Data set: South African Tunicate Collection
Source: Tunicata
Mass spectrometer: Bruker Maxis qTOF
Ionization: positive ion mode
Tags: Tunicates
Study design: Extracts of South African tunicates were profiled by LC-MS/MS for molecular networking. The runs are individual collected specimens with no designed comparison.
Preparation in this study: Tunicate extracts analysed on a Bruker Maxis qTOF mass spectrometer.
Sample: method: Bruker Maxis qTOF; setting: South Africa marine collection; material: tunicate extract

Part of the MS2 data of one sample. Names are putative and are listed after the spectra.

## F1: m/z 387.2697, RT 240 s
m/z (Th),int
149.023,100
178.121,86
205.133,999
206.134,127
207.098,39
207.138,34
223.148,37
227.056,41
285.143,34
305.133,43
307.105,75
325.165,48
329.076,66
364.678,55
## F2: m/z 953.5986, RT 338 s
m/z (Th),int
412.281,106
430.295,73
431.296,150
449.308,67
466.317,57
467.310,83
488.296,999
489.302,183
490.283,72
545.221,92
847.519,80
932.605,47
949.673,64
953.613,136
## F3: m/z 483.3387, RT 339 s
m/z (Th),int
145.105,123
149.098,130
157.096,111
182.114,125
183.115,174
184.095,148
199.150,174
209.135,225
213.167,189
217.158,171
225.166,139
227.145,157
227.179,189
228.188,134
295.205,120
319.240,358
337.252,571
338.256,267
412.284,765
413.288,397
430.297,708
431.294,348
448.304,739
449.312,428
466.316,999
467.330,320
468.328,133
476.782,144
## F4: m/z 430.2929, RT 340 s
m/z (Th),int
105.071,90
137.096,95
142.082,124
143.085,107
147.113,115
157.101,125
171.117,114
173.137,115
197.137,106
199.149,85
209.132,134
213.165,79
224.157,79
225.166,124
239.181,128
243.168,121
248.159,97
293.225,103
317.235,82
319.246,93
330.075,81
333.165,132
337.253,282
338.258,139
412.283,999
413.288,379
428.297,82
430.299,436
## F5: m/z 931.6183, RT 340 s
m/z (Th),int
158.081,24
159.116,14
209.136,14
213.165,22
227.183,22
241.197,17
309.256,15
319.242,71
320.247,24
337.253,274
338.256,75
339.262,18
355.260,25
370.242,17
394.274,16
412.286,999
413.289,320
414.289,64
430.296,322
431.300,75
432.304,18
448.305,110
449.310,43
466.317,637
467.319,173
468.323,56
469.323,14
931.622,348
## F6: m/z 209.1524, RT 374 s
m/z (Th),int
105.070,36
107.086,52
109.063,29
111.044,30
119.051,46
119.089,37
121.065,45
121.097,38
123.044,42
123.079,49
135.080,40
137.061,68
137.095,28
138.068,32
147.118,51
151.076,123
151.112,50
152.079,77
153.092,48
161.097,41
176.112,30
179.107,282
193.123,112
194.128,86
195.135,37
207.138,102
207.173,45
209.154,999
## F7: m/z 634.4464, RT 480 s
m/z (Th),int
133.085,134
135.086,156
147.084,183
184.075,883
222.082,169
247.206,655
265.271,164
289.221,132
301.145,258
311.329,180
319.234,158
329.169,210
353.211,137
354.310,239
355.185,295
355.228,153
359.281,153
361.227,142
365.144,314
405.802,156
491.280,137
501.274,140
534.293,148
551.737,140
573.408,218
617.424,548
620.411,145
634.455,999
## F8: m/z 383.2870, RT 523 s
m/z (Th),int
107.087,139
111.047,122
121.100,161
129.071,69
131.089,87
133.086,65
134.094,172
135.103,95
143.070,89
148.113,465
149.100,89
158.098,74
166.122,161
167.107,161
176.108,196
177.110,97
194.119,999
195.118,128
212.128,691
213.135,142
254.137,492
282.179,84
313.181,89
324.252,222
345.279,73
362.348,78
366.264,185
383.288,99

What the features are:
F1 (387.2697): Composition C20H36N4NaO2+; not identified further.
Peaks:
- 178.121 C9H17NNaO+
F2 (953.5986): Composition C52H86N2NaO12+; not identified further.
Peaks:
- 412.281 C24H39NNaO3+
- 953.613 C52H86N2NaO12+ precursor
F3 (483.3387): glycocholic acid, CC(CCC(=O)NCC(=O)O)C1CCC2C3C(O)CC4CC(O)CCC4(C)C3CC(O)C12C or a close isomer (C26H43NO6, [M+NH4]+).
Ranked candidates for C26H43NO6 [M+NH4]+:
- glycocholic acid, CC(CCC(=O)NCC(=O)O)C1CCC2C3C(O)CC4CC(O)CCC4(C)C3CC(O)C12C, p=0.44
- CC(CCC(=O)NCC(=O)O)C1CCC2C3(O)CCC4CC(O)CCC4(C)C3CC(O)C12C, p=0.07
- CC(CCC(=O)NCC(=O)O)C1CCC2C3CC(O)C4CC(O)CCC4(C)C3CC(O)C12C, p=0.04
- not listed, p=0.45
Peaks:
- 157.096 C7H13N2O2+
- 217.158 C15H21O+
- 225.166 C17H21+
- 227.145 C16H19O+
- 227.179 C17H23+
- 295.205 C16H27N2O3+
- 337.252 C24H33O+
- 412.284 C26H38NO3+ loss of H9NO3
- 413.288 C23H41O6+ loss of C3H6N2
- 430.297 C26H40NO4+ loss of 2 H2O + NH3
- 431.294 C25H39N2O4+ loss of CH8O2
- 448.304 C26H42NO5+ loss of H2O + NH3
- 466.316 C26H44NO6+ loss of NH3
F4 (430.2929): Composition C26H40NO4+; not identified further.
Peaks:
- 105.071 C8H9+
- 137.096 C9H13O+
- 143.085 C11H11+
- 157.101 C12H13+
- 171.117 C13H15+
- 199.149 C15H19+
- 209.132 C16H17+
- 213.165 C16H21+
- 225.166 C17H21+
- 239.181 C18H23+
- 293.225 C22H29+
- 337.253 C24H33O+ loss of C2H7NO3
- 412.283 C26H38NO3+ loss of H2O
F5 (931.6183): Composition C52H87N2O12+; not identified further.
Peaks:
- 319.242 C24H31+
- 337.253 C24H33O+
- 412.286 C26H38NO3+
- 430.296 C26H40NO4+
- 448.305 C26H42NO5+
- 466.317 C26H44NO6+
- 931.622 C52H87N2O12+ precursor
F6 (209.1524): C13H21O2+; most likely C13H20O2 as [M+H]+. No structure assigned. Class: Pyrans.
Peaks:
- 105.070 C8H9+
- 107.086 C8H11+
- 111.044 C6H7O2+ loss of C7H14
- 121.065 C8H9O+ loss of C5H12O
- 123.044 C7H7O2+ loss of C6H14
- 135.080 C9H11O+ loss of C4H10O
- 137.061 C8H9O2+ loss of C5H12
- 137.095 C9H13O+ loss of C4H8O
- 147.118 C11H15+ loss of C2H6O2
- 151.076 C9H11O2+ loss of C4H10
- 151.112 C10H15O+ loss of C3H6O
- 153.092 C9H13O2+ loss of C4H8
- 161.097 C11H13O+ loss of C2H8O
- 179.107 C11H15O2+ loss of C2H6
- 193.123 C12H17O2+ loss of CH4
- 209.154 C13H21O2+ precursor
F7 (634.4464): Fragments are those of a phosphatidylcholine. Mass fits PC 25:1, C33H64NO8P, as [M+H]+.
Peaks:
- 247.206 C17H27O+
- 301.145 C18H21O4+
- 311.329 C21H43O+
- 353.211 C16H34O6P+
- 359.281 C20H39O5+
- 491.280 C24H44O8P+
F8 (383.2870): C21H39N2O4+; most likely C21H35NO4 as [M+NH4]+. No structure assigned.
Peaks:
- 107.087 C8H11+
- 129.071 C10H9+
- 135.103 C6H15O3+
- 143.070 C7H11O3+
- 148.113 C10H14N+
- 158.098 C11H12N+
- 166.122 C10H16NO+
- 167.107 C10H15O2+
- 176.108 C11H14NO+
- 194.119 C11H16NO2+
- 195.118 C15H15+
- 212.128 C11H18NO3+
- 254.137 C13H20NO4+
- 324.252 C19H34NO3+ loss of C2H5NO
- 366.264 C21H36NO4+ loss of NH3
- 383.288 C21H39N2O4+ precursor
